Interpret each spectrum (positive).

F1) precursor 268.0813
82.0653,0.06[C5H8N+ (loss of C7H6O6)] 120.0445,0.17[C7H6NO+ (loss of C5H8O5)] 134.0602,0.07[C8H8NO+ (loss of C4H6O5)] 141.0784,0.06 148.0757,0.04[C9H10NO+ (loss of C3H4O5)] 176.0344,0.17[C9H6NO3+ (loss of C3H8O3)] 176.0706,0.19[C10H10NO2+ (loss of C2H4O4)] 190.0860,0.08[C11H12NO2+ (loss of CH2O4)] 194.0449,0.21[C9H8NO4+ (loss of C3H6O2)] 204.0658,0.07[C11H10NO3+ (loss of CH2O2 + H2O)]
208.0968,0.22 212.0556,0.95[C9H10NO5+ (loss of C3H4O)] 226.0713,0.72[C10H12NO5+ (loss of C2H2O)] 235.9570,0.04 236.0918,0.24 250.1070,0.05 254.0659,0.44[C11H12NO6+ (loss of CH2)] 268.0813,1.00[precursor]
The ion is C12H14NO6+. RT 5.7 min.

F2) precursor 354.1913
80.0497,0.14[C5H6N+] 88.0395,0.29[C3H6NO2+] 95.0856,0.27[C7H11+] 119.0857,0.08[C9H11+] 131.0705,0.08[C6H11O3+] 140.0705,0.09[C7H10NO2+] 157.1014,0.08[C12H13+ (loss of C6H15NO6)] 161.0963,0.08[C11H13O+ (loss of C7H15NO5)] 166.0863,0.10[C9H12NO2+ (loss of C9H16O4)] 175.1119,0.12[C12H15O+ (loss of C6H13NO5)]
202.1223,0.16[C13H16NO+ (loss of C5H12O5)] 203.1069,0.13[C13H15O2+ (loss of C5H13NO4)] 205.1227,0.09[C13H17O2+ (loss of C5H11NO4)] 220.0974,0.07[C12H14NO3+ (loss of C6H14O3)] 230.1168,0.08 234.1487,0.12[C14H20NO2+ (loss of C4H8O4)] 262.1441,0.17[C15H20NO3+ (loss of C3H8O3)] 276.1248,0.08 294.1356,0.08 294.1694,0.59[C16H24NO4+ (loss of C2H4O2)]
319.1177,0.06 319.1543,0.13[C18H23O5+ (loss of H2O + NH3)] 322.1293,0.17 322.1657,0.10[C17H24NO5+ (loss of CH4O)] 336.1470,0.10 337.1284,0.07 337.1650,0.15[C18H25O6+ (loss of NH3)] 354.1923,1.00[precursor]
The ion is C18H28NO6+. RT 5.7 min.

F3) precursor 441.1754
95.0492,0.54[C6H7O+] 109.0650,0.71[C7H9O+] 135.0802,0.56[C9H11O+] 173.0963,0.61[C12H13O+] 201.0911,0.75[C13H13O2+] 215.1074,0.72[C14H15O2+] 229.1218,0.61[C15H17O2+] 231.1013,0.56[C14H15O3+] 243.1002,0.58 257.1175,0.98[C16H17O3+ (loss of C5H12O7)]
261.1100,0.55 271.0960,0.61 285.1120,0.80 299.1270,0.59[C18H19O4+ (loss of C3H10O6)] 303.1223,0.62[C17H19O5+ (loss of C4H10O5)] 313.1062,0.56[C18H17O5+ (loss of C3H12O5)] 313.1432,0.58[C19H21O4+ (loss of C2H8O6)] 317.1072,0.55 317.1373,0.60 331.1182,0.61[C18H19O6+ (loss of C3H10O4)]
345.1335,1.00[C19H21O6+ (loss of C2H8O4)] 359.1508,0.70 363.1464,0.75 377.1683,0.69 391.1408,0.63 405.1525,0.71 409.1624,0.63 423.1688,0.72
The ion is C21H29O10+. RT 5.7 min.

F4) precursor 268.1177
82.0652,0.04[C5H8N+ (loss of C8H10O5)] 111.0444,0.04[C6H7O2+ (loss of C7H11NO3)] 120.0807,0.06[C8H10N+ (loss of C5H8O5)] 134.0601,0.36[C8H8NO+ (loss of C5H10O4)] 148.0757,0.20[C9H10NO+ (loss of C4H8O4)] 162.0548,0.10[C9H8NO2+ (loss of C4H10O3)] 166.0850,0.06 176.0707,0.58[C10H10NO2+ (loss of C3H8O3)] 180.1012,0.11[C10H14NO2+ (loss of C3H4O3)] 190.0854,0.11
194.0807,0.08[C10H12NO3+ (loss of C3H6O2)] 204.0654,0.19[C11H10NO3+ (loss of C2H8O2)] 204.1013,0.07[C12H14NO2+ (loss of CH2O2 + H2O)] 208.0968,1.00[C11H14NO3+ (loss of C2H4O2)] 208.1339,0.04 212.0558,0.05[C9H10NO5+ (loss of C4H8)] 218.0818,0.05[C12H12NO3+ (loss of CH6O2)] 222.1117,0.07[C12H16NO3+ (loss of CH2O2)] 233.1175,0.08 236.0918,0.97[C12H14NO4+ (loss of CH4O)]
236.1261,0.13 250.1087,0.14 250.1443,0.04 250.1583,0.04 251.1275,0.17 268.1182,0.95[precursor]
The ion is C13H18NO5+. RT 5.7 min.
Candidates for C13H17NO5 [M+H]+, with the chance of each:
- COC(=O)CCc1c[nH]c(C(C)=O)c1CC(=O)OC 0.04
- COC(=O)CCCC1C=CN(C(=O)OC)C=C1C=O 0.04
- COC(=O)CCc1c[nH]c(C=O)c1C(C)C(=O)OC 0.03
- other 0.89

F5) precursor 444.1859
109.0650,0.37[C7H9O+] 229.0861,0.34[C14H13O3+] 231.1005,0.33 243.1016,0.41[C15H15O3+] 261.1135,0.33 271.0965,0.49 285.1125,0.34[C17H17O4+ (loss of C3H13NO6)] 289.1068,0.54 303.1223,0.54[C17H19O5+ (loss of C3H11NO5)] 317.1018,0.44[C17H17O6+ (loss of C3H13NO4)]
317.1388,0.44[C18H21O5+ (loss of C2H9NO5)] 321.1339,0.35[C17H21O6+ (loss of C3H9NO4)] 331.1169,0.63[C18H19O6+ (loss of C2H11NO4)] 331.1544,0.42[C19H23O5+ (loss of CH7NO5)] 335.1126,0.42[C17H19O7+ (loss of C3H11NO3)] 345.1334,0.33[C19H21O6+ (loss of CH9NO4)] 349.1284,0.84[C18H21O7+ (loss of C2H9NO3)] 359.1114,0.41 363.1063,0.33 363.1439,0.65[C19H23O7+ (loss of CH7NO3)]
367.1393,0.42[C18H23O8+ (loss of C2H7NO2)] 377.1233,0.84[C19H21O8+ (loss of CH9NO2)] 381.1561,0.54[C19H25O8+ (loss of CH5NO2)] 391.1306,0.40 391.1808,0.53 395.1343,1.00[C19H23O9+ (loss of CH7NO)] 409.1456,0.96 427.1600,0.47[C20H27O10+ (loss of NH3)]
Likely formula C20H26O10 ([M+NH4]+, ion C20H30NO10+). RT 5.8 min.

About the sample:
Source given for the study: environmental samples
Instrument: Q-Exactive
Study design: Non-targeted LC-MS/MS of dissolved organic matter extracts from seawater at a pier. Runs appear to cover different sample volumes or extraction amounts (100, 500, 1000, 1L1g) with five replicates each plus blanks.
Preparation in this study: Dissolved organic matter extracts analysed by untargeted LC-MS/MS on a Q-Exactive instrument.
Sample metadata: material: seawater dissolved organic matter extract; method: Q-Exactive LC-MS/MS
Dataset: DOM Scripps Pier - 02162016
Keywords: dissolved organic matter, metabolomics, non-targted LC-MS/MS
